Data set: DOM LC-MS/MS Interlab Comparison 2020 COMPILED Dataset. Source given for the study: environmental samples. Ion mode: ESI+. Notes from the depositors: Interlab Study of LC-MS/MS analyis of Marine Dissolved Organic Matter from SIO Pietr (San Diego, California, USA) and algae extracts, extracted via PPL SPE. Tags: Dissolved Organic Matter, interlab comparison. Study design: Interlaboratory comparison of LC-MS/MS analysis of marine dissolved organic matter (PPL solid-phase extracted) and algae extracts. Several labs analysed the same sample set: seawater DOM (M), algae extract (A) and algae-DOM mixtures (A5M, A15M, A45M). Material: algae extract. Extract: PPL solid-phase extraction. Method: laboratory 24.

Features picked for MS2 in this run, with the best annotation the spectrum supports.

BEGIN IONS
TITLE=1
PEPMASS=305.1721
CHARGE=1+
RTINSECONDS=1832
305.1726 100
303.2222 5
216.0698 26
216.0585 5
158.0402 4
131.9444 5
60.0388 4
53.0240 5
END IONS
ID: Not annotated.

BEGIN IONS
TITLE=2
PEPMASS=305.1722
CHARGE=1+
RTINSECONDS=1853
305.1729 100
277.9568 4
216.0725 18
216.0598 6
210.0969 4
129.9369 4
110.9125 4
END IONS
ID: Unassigned.

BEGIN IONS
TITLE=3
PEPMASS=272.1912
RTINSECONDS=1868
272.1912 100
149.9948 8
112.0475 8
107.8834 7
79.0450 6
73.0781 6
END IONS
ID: No confident match or formula.

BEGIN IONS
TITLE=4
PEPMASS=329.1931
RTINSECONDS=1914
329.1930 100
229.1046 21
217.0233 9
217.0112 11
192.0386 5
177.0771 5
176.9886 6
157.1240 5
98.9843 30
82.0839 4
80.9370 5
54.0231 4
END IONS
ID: Not annotated.

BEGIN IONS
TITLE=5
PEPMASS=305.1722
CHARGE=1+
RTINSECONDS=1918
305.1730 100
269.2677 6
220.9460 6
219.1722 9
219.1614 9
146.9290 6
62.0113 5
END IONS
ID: No confident match or formula.

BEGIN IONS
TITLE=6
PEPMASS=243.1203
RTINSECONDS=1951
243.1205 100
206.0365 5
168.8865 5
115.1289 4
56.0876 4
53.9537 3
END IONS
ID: Unassigned.

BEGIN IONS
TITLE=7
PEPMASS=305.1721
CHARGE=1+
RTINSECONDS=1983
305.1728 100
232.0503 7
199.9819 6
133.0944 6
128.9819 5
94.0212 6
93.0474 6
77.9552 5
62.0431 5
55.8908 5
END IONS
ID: No confident match or formula.

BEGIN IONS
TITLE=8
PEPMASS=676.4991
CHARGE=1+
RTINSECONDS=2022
500.4679 38 C30H62NO4+
482.4567 100 C30H60NO3+
464.4463 10 C30H58NO2+
284.2947 27 C18H38NO+
266.2844 27 C18H36N+
216.1958 16 C12H26NO2+
END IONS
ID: C36H70NO10+; most likely C36H69NO10 as [M+H]+. No structure assigned. (p = 0.96).
Chance of each structure for C36H69NO10 [M+H]+: CCCCCCCCCCCCCCCC(O)C(COC1OC(C(=O)O)C(O)C(O)C1O)NC(=O)C(O)CCCCCCCCCC (in silico), p=19% | not listed, p=81%

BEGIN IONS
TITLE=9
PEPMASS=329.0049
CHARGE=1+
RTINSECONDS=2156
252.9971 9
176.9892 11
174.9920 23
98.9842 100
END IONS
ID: No confident match or formula.

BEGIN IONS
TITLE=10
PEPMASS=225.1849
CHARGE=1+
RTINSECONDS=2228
225.1849 100 precursor
207.1740 14 C14H23O+ (H2O lost)
207.1378 12
169.0857 12
155.0703 22
149.0962 20
127.1117 15 C8H15O+ (C6H10O lost)
123.1168 14 C9H15+
119.0493 20
109.1012 13 C8H13+
105.0699 16 C8H9+
105.0335 12
81.0699 17 C6H9+
57.0702 24 C4H9+
END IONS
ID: Composition C14H25O2+; not identified further. (p = 0.96)
